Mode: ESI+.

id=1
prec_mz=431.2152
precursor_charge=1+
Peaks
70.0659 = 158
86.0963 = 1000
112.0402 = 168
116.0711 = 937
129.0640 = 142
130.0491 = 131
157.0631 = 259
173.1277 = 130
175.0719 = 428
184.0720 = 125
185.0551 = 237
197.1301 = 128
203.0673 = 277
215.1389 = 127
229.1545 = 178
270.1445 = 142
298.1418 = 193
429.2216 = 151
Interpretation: C18H31N4O8+; most likely C18H30N4O8 as [M+H]+. No structure assigned. tR 2.5 min.
Chance of each structure for C18H30N4O8 [M+H]+: CC(C)CC(NC(=O)C(CO)NC(=O)C(N)CC(=O)O)C(=O)N1CCCC1C(=O)O (in silico), p=6% | CCC(C)C(NC(=O)C(CO)NC(=O)C(N)CC(=O)O)C(=O)N1CCCC1C(=O)O (in silico), p=4% | something else, p=90%
Peaks: 270.1445 C12H20N3O4+ loss of C6H11NO4 | 229.1545 C11H21N2O3+ | 215.1389 C10H19N2O3+ | 203.0673 C7H11N2O5+ | 197.1301 C10H17N2O2+ | 185.0551 C7H9N2O4+ | 184.0720 C7H10N3O3+ | 175.0719 C6H11N2O4+ | 173.1277 C8H17N2O2+ | 130.0491 C5H8NO3+ | 116.0711 C5H10NO2+ | 112.0402 C5H6NO2+ | 86.0963 C5H12N+ | 70.0659 C4H8N+

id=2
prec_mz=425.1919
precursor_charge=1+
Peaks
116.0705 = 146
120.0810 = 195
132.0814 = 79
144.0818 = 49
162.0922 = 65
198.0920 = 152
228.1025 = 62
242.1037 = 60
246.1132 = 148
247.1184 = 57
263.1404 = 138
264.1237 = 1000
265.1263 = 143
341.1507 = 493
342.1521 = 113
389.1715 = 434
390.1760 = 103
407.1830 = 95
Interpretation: C20H29N2O8+; most likely C20H28N2O8 as [M+H]+. No structure assigned. Class: Carboxylic acids and derivatives. tR 2.5 min.
Chance of each structure for C20H28N2O8 [M+H]+: O=C(CNC(Cc1ccccc1)C(=O)N1CCCC1C(=O)O)C(O)C(O)C(O)CO (in silico), p=19% | O=C(O)C1CCCN1C(=O)C(Cc1ccccc1)NCC1(O)OC(CO)C(O)C1O (in silico), p=4% | something else, p=77%
Peaks: 407.1830 C20H27N2O7+ loss of H2O | 389.1715 C20H25N2O6+ loss of 2 H2O | 341.1507 C19H21N2O4+ loss of CH8O4 | 264.1237 C14H18NO4+ loss of C6H11NO4 | 263.1404 C14H19N2O3+ loss of C6H10O5 | 246.1132 C14H16NO3+ loss of C6H13NO5 | 242.1037 C11H16NO5+ loss of C9H13NO3 | 228.1025 C14H14NO2+ loss of C6H15NO6 | 198.0920 C13H12NO+ | 162.0922 C10H12NO+ | 144.0818 C10H10N+ | 132.0814 C9H10N+ | 120.0810 C8H10N+ | 116.0705 C5H10NO2+

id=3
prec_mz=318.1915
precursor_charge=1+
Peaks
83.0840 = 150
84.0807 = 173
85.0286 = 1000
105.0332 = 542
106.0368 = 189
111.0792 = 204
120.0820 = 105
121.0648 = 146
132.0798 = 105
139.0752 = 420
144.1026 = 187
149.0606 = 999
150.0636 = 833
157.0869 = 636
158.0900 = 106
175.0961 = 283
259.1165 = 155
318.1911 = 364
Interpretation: [M+H]+ of CAR 8:1;O2, C15H27NO6 (rule-based lipid annotation). tR 2.6 min.
Peaks: 318.1911 precursor | 259.1165 C12H19O6+ loss of C3H9N | 175.0961 C8H15O4+ loss of C7H13NO2 | 157.0869 C8H13O3+ loss of C7H15NO3 | 149.0606 C9H9O2+ loss of C6H19NO4 | 144.1026 C7H14NO2+ loss of C8H14O4 | 139.0752 C8H11O2+ loss of C7H17NO4 | 132.0798 C9H10N+ loss of C6H18O6 | 121.0648 C8H9O+ loss of C7H19NO5 | 120.0820 C8H10N+ loss of C7H18O6 | 111.0792 C7H11O+ | 105.0332 C7H5O+ | 85.0286 C4H5O2+ | 84.0807 C5H10N+

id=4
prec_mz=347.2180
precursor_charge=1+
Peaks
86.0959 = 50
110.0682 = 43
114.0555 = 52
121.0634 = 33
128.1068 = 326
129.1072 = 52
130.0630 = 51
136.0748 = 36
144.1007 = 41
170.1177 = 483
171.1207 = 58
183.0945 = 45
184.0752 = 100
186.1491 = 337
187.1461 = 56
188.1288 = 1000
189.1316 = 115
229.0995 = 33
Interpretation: C16H31N2O6+; most likely C16H30N2O6 as [M+H]+. No structure assigned. Class: Carboxylic acids and derivatives. tR 2.7 min.
Peaks: 188.1288 C9H18NO3+ loss of C7H13NO3 | 186.1491 C10H20NO2+ loss of C6H11NO4 | 184.0752 C12H10NO+ loss of C4H21NO5 | 170.1177 C9H16NO2+ loss of C7H15NO4 | 144.1007 C7H14NO2+ | 128.1068 C7H14NO+ | 114.0555 C5H8NO2+ | 86.0959 C5H12N+

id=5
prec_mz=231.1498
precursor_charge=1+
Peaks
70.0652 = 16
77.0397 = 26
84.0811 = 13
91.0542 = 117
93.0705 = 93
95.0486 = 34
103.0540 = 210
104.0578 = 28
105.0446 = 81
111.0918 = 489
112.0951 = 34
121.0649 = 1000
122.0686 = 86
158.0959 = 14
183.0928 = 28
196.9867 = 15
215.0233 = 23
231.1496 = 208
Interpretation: The ion is C14H19N2O+. tR 2.7 min.
Peaks: 231.1496 precursor | 121.0649 C8H9O+ loss of C6H10N2 | 111.0918 C6H11N2+ loss of C8H8O | 105.0446 C6H5N2+ loss of C8H14O | 103.0540 C8H7+ loss of C6H12N2O | 93.0705 C7H9+ loss of C7H10N2O | 91.0542 C7H7+ loss of C7H12N2O

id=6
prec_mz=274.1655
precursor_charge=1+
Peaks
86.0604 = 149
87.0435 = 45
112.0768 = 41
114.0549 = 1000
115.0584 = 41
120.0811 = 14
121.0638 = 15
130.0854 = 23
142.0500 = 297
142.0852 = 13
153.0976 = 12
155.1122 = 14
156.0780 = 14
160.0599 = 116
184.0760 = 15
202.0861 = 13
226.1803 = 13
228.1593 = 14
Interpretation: C13H24NO5+; most likely C13H23NO5 as [M+H]+. No structure assigned. Class: Carboxylic acids and derivatives. tR 2.8 min.
Chance of each structure for C13H23NO5 [M+H]+: CCCCCC(=O)CC(NCCCC(=O)O)C(=O)O (in silico), p=21% | something else, p=79%
Peaks: 160.0599 C6H10NO4+ loss of C7H14O | 142.0500 C6H8NO3+ loss of C7H16O2 | 114.0549 C5H8NO2+ loss of C8H16O3 | 112.0768 C6H10NO+ loss of C7H14O4 | 87.0435 C4H7O2+ loss of C9H17NO3 | 86.0604 C4H8NO+ loss of C9H16O4

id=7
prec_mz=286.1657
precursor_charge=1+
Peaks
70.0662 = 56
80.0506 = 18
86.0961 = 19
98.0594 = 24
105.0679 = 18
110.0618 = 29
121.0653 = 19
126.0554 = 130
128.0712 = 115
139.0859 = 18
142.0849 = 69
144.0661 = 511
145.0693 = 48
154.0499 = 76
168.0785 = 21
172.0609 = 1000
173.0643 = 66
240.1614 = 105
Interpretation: C14H24NO5+; most likely C14H23NO5 as [M+H]+. No structure assigned. Class: Carboxylic acids and derivatives. tR 2.8 min.
Peaks: 240.1614 C13H22NO3+ loss of CH2O2 | 172.0609 C7H10NO4+ loss of C7H14O | 154.0499 C7H8NO3+ loss of C7H16O2 | 144.0661 C6H10NO3+ loss of C8H14O2 | 142.0849 C7H12NO2+ loss of C7H12O3 | 128.0712 C6H10NO2+ loss of C8H14O3 | 126.0554 C6H8NO2+ loss of C8H16O3 | 70.0662 C4H8N+

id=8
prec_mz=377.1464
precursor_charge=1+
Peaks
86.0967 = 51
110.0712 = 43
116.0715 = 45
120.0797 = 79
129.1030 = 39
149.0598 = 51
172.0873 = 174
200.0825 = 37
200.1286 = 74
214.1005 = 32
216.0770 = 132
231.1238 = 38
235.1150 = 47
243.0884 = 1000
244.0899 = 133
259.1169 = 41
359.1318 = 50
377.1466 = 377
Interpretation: C17H20N4O6, seen as [M+H]+; assigned to Riboflavin, Cc1cc2nc3c(=O)[nH]c(=O)nc-3n(CC(O)C(O)C(O)CO)c2cc1C. tR 2.8 min.
Chance of each structure for C17H20N4O6 [M+H]+: Riboflavin, Cc1cc2nc3c(=O)[nH]c(=O)nc-3n(CC(O)C(O)C(O)CO)c2cc1C, p=90% | something else, p=10%
Peaks: 377.1466 precursor | 243.0884 C12H11N4O2+ (*n1c2nc(=O)[nH]c(=O)c-2nc2cc(C)c(C)cc21) | 216.0770 C11H10N3O2+ loss of C6H11NO4 | 172.0873 C10H10N3+ | 149.0598 C9H9O2+ | 120.0797 C8H10N+ | 116.0715 C5H10NO2+ | 110.0712 C5H8N3+ | 86.0967 C5H12N+

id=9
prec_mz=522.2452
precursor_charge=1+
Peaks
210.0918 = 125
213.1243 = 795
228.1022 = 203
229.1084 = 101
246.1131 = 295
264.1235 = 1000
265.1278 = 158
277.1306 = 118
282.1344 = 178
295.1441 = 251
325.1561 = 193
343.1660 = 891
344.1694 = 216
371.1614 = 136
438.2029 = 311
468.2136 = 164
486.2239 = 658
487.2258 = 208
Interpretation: C25H36N3O9+; most likely C25H35N3O9 as [M+H]+. No structure assigned. tR 3.0 min.
Chance of each structure for C25H35N3O9 [M+H]+: O=C(CNC(Cc1ccccc1)C(=O)N1CCCC1C(=O)N1CCCC1C(=O)O)C(O)C(O)C(O)CO (in silico), p=14% | O=C(O)C1CCCN1C(=O)C1CCCN1C(=O)C(Cc1ccccc1)NCC1(O)OC(CO)C(O)C1O (in silico), p=4% | something else, p=82%
Peaks: 486.2239 C25H32N3O7+ loss of 2 H2O | 468.2136 C25H30N3O6+ loss of 3 H2O | 438.2029 C24H28N3O5+ loss of CH8O4 | 371.1614 C20H23N2O5+ loss of C5H13NO4 | 343.1660 C19H23N2O4+ loss of C6H13NO5 | 295.1441 C18H19N2O2+ | 282.1344 C14H20NO5+ | 264.1235 C14H18NO4+ | 246.1131 C14H16NO3+ | 228.1022 C14H14NO2+ | 213.1243 C10H17N2O3+ | 210.0918 C14H12NO+

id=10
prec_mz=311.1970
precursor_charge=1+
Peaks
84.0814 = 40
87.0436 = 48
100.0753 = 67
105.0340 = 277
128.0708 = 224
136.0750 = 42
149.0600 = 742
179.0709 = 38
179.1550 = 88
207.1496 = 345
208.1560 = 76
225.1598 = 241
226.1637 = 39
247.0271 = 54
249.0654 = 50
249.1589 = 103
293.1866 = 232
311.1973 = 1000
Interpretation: The ion is C16H27N2O4+. tR 3.0 min.
Peaks: 311.1973 precursor | 293.1866 C16H25N2O3+ loss of H2O | 249.1589 C14H21N2O2+ loss of C2H6O2 | 225.1598 C12H21N2O2+ loss of C4H6O2 | 208.1560 C9H22NO4+ loss of C7H5N | 207.1496 C12H19N2O+ loss of C4H8O3 | 179.1550 C11H19N2+ loss of C5H8O4 | 179.0709 C10H11O3+ loss of C6H16N2O | 149.0600 C9H9O2+ loss of C7H18N2O2 | 136.0750 C8H10NO+ loss of C8H17NO3 | 128.0708 C6H10NO2+ loss of C10H17NO2 | 105.0340 C7H5O+ | 100.0753 C5H10NO+ | 87.0436 C4H7O2+ | 84.0814 C5H10N+

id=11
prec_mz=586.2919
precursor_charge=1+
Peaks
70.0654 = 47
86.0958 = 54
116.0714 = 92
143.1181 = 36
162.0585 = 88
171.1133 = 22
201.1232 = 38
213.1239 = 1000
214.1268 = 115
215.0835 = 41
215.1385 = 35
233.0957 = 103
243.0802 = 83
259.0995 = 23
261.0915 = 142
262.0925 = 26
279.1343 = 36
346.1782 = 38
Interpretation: C26H44N5O8S+; most likely C26H43N5O8S as [M+H]+. No structure assigned. Class: Polypeptides. tR 3.1 min.
Peaks: 213.1239 C10H17N2O3+ | 162.0585 C6H12NO2S+ | 116.0714 C5H10NO2+ | 86.0958 C5H12N+ | 70.0654 C4H8N+

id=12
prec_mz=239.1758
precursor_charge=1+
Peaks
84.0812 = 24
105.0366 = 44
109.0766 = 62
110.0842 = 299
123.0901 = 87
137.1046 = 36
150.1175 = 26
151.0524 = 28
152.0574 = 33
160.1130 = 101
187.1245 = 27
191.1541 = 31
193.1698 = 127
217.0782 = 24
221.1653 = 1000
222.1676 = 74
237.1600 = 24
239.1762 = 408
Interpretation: C13H23N2O2+; most likely C13H22N2O2 as [M+H]+. No structure assigned. tR 3.1 min.
Peaks: 239.1762 precursor | 221.1653 C13H21N2O+ loss of H2O | 193.1698 C12H21N2+ loss of CH2O2 | 160.1130 C11H14N+ loss of C2H9NO2 | 109.0766 C6H9N2+ loss of C7H14O2

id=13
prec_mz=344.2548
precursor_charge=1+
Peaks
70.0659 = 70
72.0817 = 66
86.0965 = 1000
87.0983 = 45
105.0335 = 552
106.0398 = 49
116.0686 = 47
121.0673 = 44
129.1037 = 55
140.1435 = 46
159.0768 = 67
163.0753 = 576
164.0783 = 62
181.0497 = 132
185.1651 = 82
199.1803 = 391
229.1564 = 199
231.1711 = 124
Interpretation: C17H34N3O4+; most likely C17H33N3O4 as [M+H]+. No structure assigned. tR 3.2 min.
Chance of each structure for C17H33N3O4 [M+H]+: Leu-Leu-Val, CC(C)CC(N)C(=O)NC(CC(C)C)C(=O)NC(C(=O)O)C(C)C, p=6% | Ile-Leu-Val, CCC(C)C(N)C(=O)NC(CC(C)C)C(=O)NC(C(=O)O)C(C)C, p=3% | Leu-Ile-Val, CCC(C)C(NC(=O)C(N)CC(C)C)C(=O)NC(C(=O)O)C(C)C, p=3% | something else, p=88%
Peaks: 231.1711 C11H23N2O3+ loss of C6H11NO | 229.1564 C11H21N2O3+ loss of C6H13NO | 199.1803 C11H23N2O+ loss of C6H11NO3 | 185.1651 C10H21N2O+ loss of C7H13NO3 | 181.0497 C9H9O4+ loss of C8H25N3 | 163.0753 C10H11O2+ loss of C7H23N3O2 | 159.0768 C6H11N2O3+ loss of C11H23NO | 140.1435 C9H18N+ | 105.0335 C7H5O+ | 86.0965 C5H12N+ | 72.0817 C4H10N+ | 70.0659 C4H8N+

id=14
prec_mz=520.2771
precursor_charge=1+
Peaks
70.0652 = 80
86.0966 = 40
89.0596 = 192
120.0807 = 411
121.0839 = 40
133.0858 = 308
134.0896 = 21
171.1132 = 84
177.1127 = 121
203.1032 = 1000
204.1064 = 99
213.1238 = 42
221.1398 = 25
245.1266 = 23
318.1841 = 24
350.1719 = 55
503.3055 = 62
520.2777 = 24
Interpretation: C25H38N5O7+; most likely C25H37N5O7 as [M+H]+. No structure assigned. Class: Polypeptides. tR 3.2 min.
Peaks: 520.2777 precursor | 350.1719 C17H24N3O5+ loss of C8H14N2O2 | 213.1238 C10H17N2O3+ | 203.1032 C8H15N2O4+ | 171.1132 C8H15N2O2+ | 120.0807 C8H10N+ | 86.0966 C5H12N+ | 70.0652 C4H8N+

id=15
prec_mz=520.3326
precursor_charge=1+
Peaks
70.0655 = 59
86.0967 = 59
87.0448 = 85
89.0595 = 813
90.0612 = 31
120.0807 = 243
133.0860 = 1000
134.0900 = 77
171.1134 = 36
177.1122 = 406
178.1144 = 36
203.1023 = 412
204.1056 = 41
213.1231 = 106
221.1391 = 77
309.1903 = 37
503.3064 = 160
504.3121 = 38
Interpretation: The ion is C22H50NO12+. Class: Organooxygen compounds. tR 3.2 min.
Peaks: 503.3064 C22H47O12+ loss of NH3 | 221.1391 C10H21O5+ | 177.1122 C8H17O4+ | 133.0860 C6H13O3+ | 89.0595 C4H9O2+ | 87.0448 C4H7O2+

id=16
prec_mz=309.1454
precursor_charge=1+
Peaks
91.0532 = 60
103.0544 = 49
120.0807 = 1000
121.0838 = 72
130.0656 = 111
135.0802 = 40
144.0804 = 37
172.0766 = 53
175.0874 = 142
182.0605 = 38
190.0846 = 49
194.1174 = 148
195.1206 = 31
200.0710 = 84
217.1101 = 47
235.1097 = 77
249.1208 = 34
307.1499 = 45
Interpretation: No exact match. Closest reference: 3-amino-4-((1-methoxy-1-oxo-3-phenylpropan-2-yl)amino)-2-oxobutanoic acid, COC(=O)C(Cc1ccccc1)NCC(N)C(=O)C(=O)O ([M+H]+ 295.1288), shifted by +14.0157 (+CH2). That gives C15H20N2O5 ([M+H]+). Likely change: one more CH2 (methylated form or homolog). The formula is firmer than the structure. tR 3.3 min.
Peaks: 235.1097 C12H15N2O3+ loss of C3H6O2 | 200.0710 C12H10NO2+ loss of C3H11NO3 | 194.1174 C11H16NO2+ loss of C4H5NO3 | 182.0605 C12H8NO+ loss of C3H13NO4 | 175.0874 C10H11N2O+ loss of C5H10O4 | 172.0766 C11H10NO+ loss of C4H11NO4 | 144.0804 C10H10N+ loss of C5H11NO5 | 135.0802 C9H11O+ loss of C6H10N2O4 | 130.0656 C9H8N+ loss of C6H13NO5 | 120.0807 C8H10N+ loss of C7H11NO5 | 103.0544 C8H7+ | 91.0532 C7H7+

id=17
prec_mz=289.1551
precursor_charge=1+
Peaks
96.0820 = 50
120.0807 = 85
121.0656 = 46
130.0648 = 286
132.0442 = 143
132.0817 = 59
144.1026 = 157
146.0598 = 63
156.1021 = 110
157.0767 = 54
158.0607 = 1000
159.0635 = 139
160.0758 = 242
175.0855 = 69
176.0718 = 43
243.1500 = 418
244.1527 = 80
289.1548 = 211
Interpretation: C16H21N2O3+; most likely C16H20N2O3 as [M+H]+. No structure assigned. Class: Carboxylic acids and derivatives. tR 3.3 min.
Peaks: 289.1548 precursor | 243.1500 C15H19N2O+ loss of CH2O2 | 176.0718 C10H10NO2+ loss of C6H11NO | 175.0855 C10H11N2O+ loss of C6H10O2 | 160.0758 C10H10NO+ loss of C6H11NO2 | 158.0607 C10H8NO+ loss of C6H13NO2 | 157.0767 C10H9N2+ loss of C6H12O3 | 156.1021 C8H14NO2+ loss of C8H7NO | 146.0598 C9H8NO+ loss of C7H13NO2 | 144.1026 C7H14NO2+ loss of C9H7NO | 132.0817 C9H10N+ loss of C7H11NO3 | 132.0442 C8H6NO+ loss of C8H15NO2 | 130.0648 C9H8N+ loss of C7H13NO3 | 121.0656 C8H9O+ loss of C8H12N2O2 | 120.0807 C8H10N+ loss of C8H11NO3 | 96.0820 C6H10N+ loss of C10H11NO3

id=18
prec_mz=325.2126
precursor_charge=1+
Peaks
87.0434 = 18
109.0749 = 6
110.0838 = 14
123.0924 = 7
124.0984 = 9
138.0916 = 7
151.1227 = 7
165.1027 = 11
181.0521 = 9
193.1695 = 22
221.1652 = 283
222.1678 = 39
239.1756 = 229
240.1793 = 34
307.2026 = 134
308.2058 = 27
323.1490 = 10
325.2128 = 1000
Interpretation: Tentative composition C17H29N2O4+. tR 3.3 min.
Peaks: 325.2128 precursor | 307.2026 C17H27N2O3+ loss of H2O | 239.1756 C13H23N2O2+ loss of C4H6O2 | 221.1652 C13H21N2O+ loss of C4H8O3 | 193.1695 C12H21N2+ loss of C5H8O4 | 87.0434 C4H7O2+

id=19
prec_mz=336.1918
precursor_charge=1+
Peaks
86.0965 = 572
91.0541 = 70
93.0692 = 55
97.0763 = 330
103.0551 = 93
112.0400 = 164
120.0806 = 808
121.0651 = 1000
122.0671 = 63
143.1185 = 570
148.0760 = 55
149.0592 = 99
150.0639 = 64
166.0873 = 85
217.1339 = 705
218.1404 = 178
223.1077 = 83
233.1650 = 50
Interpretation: C17H26N3O4+; most likely C17H25N3O4 as [M+H]+. No structure assigned. Class: Polypeptides. tR 3.4 min.
Chance of each structure for C17H25N3O4 [M+H]+: Leu-Gly-Phe, CC(C)CC(N)C(=O)NCC(=O)NC(Cc1ccccc1)C(=O)O, p=10% | Leu-Phe-Gly, CC(C)CC(N)C(=O)NC(Cc1ccccc1)C(=O)NCC(=O)O, p=5% | Gly-Leu-Phe, CC(C)CC(NC(=O)CN)C(=O)NC(Cc1ccccc1)C(=O)O, p=5% | something else, p=80%
Peaks: 233.1650 C14H21N2O+ loss of C3H5NO3 | 223.1077 C11H15N2O3+ loss of C6H11NO | 218.1404 C10H20NO4+ loss of C7H6N2 | 217.1339 C13H17N2O+ loss of C4H9NO3 | 166.0873 C9H12NO2+ loss of C8H14N2O2 | 149.0592 C9H9O2+ loss of C8H17N3O2 | 148.0760 C9H10NO+ loss of C8H16N2O3 | 143.1185 C7H15N2O+ loss of C10H11NO3 | 121.0651 C8H9O+ | 120.0806 C8H10N+ | 112.0400 C5H6NO2+ | 103.0551 C8H7+ | 97.0763 C5H9N2+ | 93.0692 C7H9+ | 91.0541 C7H7+ | 86.0965 C5H12N+

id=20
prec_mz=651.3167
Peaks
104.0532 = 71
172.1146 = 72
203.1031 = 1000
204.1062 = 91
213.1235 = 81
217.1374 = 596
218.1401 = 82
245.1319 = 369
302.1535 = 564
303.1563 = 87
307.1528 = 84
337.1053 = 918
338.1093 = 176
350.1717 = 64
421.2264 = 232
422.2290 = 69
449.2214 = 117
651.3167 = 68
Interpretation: Unknown. tR 3.6 min.

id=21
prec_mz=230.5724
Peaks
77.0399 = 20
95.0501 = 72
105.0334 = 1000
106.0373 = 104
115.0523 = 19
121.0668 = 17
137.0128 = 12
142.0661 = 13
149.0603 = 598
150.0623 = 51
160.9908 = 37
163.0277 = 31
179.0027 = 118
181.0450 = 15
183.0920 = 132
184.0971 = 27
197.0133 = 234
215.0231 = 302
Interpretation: No confident match or formula. tR 3.8 min.

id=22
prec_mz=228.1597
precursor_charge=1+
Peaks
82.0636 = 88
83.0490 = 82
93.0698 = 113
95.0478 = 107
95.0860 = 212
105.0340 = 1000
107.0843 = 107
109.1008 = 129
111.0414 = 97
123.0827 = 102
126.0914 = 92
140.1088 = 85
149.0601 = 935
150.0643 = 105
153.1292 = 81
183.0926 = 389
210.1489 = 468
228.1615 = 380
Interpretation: The ion is C12H22NO3+. tR 3.8 min.
Peaks: 228.1615 precursor | 210.1489 C12H20NO2+ loss of H2O | 126.0914 C7H12NO+ loss of C5H10O2 | 109.1008 C8H13+ loss of C4H9NO3 | 107.0843 C8H11+ loss of C4H11NO3 | 105.0340 C7H5O+ loss of C5H17NO2 | 95.0860 C7H11+ loss of C5H11NO3 | 95.0478 C6H7O+ loss of C6H15NO2 | 93.0698 C7H9+ loss of C5H13NO3 | 83.0490 C5H7O+ loss of C7H15NO2

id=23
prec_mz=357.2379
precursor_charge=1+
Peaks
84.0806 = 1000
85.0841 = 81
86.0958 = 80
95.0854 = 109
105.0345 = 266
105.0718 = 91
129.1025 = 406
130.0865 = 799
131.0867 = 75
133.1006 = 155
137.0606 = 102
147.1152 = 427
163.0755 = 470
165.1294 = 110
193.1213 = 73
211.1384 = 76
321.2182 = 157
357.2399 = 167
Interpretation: C18H33N2O5+; most likely C18H32N2O5 as [M+H]+. No structure assigned. Class: Carboxylic acids and derivatives. tR 4.0 min.
Peaks: 357.2399 precursor | 321.2182 C18H29N2O3+ loss of 2 H2O | 193.1213 C12H17O2+ loss of C6H16N2O3 | 163.0755 C10H11O2+ loss of C8H22N2O3 | 137.0606 C8H9O2+ | 133.1006 C10H13+ | 131.0867 C10H11+ | 130.0865 C6H12NO2+ | 129.1025 C6H13N2O+ | 105.0345 C7H5O+ | 95.0854 C7H11+ | 86.0958 C5H12N+ | 84.0806 C5H10N+

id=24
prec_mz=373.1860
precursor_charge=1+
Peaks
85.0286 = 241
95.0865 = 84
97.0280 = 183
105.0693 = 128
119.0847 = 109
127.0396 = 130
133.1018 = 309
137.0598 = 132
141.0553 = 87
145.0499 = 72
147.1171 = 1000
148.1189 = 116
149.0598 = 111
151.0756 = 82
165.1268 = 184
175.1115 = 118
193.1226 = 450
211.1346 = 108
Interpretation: The ion is C18H29O8+. tR 4.0 min.
Peaks: 211.1346 C12H19O3+ loss of C6H10O5 | 193.1226 C12H17O2+ loss of C6H12O6 | 175.1115 C12H15O+ loss of C6H14O7 | 165.1268 C11H17O+ | 151.0756 C9H11O2+ | 149.0598 C9H9O2+ | 147.1171 C11H15+ | 145.0499 C6H9O4+ | 141.0553 C7H9O3+ | 137.0598 C8H9O2+ | 133.1018 C10H13+ | 127.0396 C6H7O3+ | 119.0847 C9H11+ | 105.0693 C8H9+ | 97.0280 C5H5O2+ | 95.0865 C7H11+ | 85.0286 C4H5O2+

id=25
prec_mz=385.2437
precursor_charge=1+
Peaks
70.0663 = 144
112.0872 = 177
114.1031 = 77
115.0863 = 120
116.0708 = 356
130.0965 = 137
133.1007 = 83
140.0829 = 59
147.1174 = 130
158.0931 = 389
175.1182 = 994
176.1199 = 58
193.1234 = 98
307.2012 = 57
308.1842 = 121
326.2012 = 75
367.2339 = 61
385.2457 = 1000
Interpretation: C18H33N4O5+; most likely C18H32N4O5 as [M+H]+. No structure assigned. tR 4.1 min.
Peaks: 385.2457 precursor | 367.2339 C18H31N4O4+ loss of H2O | 308.1842 C17H26NO4+ loss of CH7N3O | 307.2012 C17H27N2O3+ loss of CH6N2O2 | 193.1234 C12H17O2+ loss of C6H16N4O3 | 175.1182 C6H15N4O2+ | 158.0931 C6H12N3O2+ | 147.1174 C11H15+ | 133.1007 C10H13+ | 130.0965 C5H12N3O+ | 116.0708 C5H10NO2+ | 115.0863 C5H11N2O+ | 114.1031 C5H12N3+ | 112.0872 C5H10N3+ | 70.0663 C4H8N+

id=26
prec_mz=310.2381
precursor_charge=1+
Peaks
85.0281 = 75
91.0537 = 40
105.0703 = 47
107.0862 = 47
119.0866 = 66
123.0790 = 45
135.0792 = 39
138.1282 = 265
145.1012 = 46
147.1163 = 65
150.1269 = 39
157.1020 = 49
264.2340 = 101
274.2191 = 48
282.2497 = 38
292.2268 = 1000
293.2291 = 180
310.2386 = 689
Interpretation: The ion is C18H32NO3+. tR 4.1 min.
Peaks: 310.2386 precursor | 292.2268 C18H30NO2+ loss of H2O | 264.2340 C17H30NO+ loss of CH2O2 | 157.1020 C12H13+ loss of C6H19NO3 | 147.1163 C11H15+ loss of C7H17NO3 | 145.1012 C11H13+ loss of C7H19NO3 | 138.1282 C9H16N+ loss of C9H16O3 | 119.0866 C9H11+ loss of C9H21NO3 | 107.0862 C8H11+ | 105.0703 C8H9+ | 85.0281 C4H5O2+

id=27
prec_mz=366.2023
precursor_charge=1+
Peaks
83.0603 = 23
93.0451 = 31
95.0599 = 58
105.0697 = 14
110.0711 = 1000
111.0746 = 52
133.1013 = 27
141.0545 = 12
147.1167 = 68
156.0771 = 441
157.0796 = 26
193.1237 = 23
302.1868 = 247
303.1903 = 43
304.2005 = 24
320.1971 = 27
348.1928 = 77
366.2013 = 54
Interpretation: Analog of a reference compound (CCCCCCCCCC(=O)N=C(Cc1c[nH]cn1)C(=O)O); mass difference +58.0055, +C2H2O2. That gives C18H27N3O5 ([M+H]+). Treat the relationship as a lead only. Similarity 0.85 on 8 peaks. tR 4.1 min.
Peaks: 366.2013 precursor | 348.1928 C18H26N3O4+ loss of H2O | 320.1971 C17H26N3O3+ loss of CH2O2 | 193.1237 C12H17O2+ loss of C6H11N3O3 | 156.0771 C6H10N3O2+ | 110.0711 C5H8N3+ | 95.0599 C5H7N2+ | 93.0451 C5H5N2+ | 83.0603 C4H7N2+

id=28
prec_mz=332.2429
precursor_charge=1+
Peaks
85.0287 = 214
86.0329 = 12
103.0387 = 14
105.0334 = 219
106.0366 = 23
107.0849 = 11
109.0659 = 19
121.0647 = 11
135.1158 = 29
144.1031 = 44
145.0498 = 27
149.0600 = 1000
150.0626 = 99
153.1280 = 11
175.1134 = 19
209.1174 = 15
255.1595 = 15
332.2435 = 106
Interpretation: The ion is C17H34NO5+. tR 4.2 min.
Peaks: 332.2435 precursor | 149.0600 C9H9O2+ loss of C8H25NO3 | 144.1031 C7H14NO2+ loss of C10H20O3 | 105.0334 C7H5O+ | 85.0287 C4H5O2+

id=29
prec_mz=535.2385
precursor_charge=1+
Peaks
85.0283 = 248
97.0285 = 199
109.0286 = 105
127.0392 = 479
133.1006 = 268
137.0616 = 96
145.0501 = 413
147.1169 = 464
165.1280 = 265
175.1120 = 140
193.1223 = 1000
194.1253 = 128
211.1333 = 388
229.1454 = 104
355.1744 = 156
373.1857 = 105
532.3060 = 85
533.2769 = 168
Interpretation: The ion is C24H39O13+. tR 4.2 min.
Peaks: 373.1857 C18H29O8+ loss of C6H10O5 | 355.1744 C18H27O7+ loss of C6H12O6 | 229.1454 C12H21O4+ | 211.1333 C12H19O3+ | 193.1223 C12H17O2+ | 175.1120 C12H15O+ | 165.1280 C11H17O+ | 147.1169 C11H15+ | 145.0501 C6H9O4+ | 133.1006 C10H13+ | 127.0392 C6H7O3+ | 109.0286 C6H5O2+ | 97.0285 C5H5O2+ | 85.0283 C4H5O2+

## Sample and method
Organism: Homo sapiens
Mass spectrometer: maXis
Preparation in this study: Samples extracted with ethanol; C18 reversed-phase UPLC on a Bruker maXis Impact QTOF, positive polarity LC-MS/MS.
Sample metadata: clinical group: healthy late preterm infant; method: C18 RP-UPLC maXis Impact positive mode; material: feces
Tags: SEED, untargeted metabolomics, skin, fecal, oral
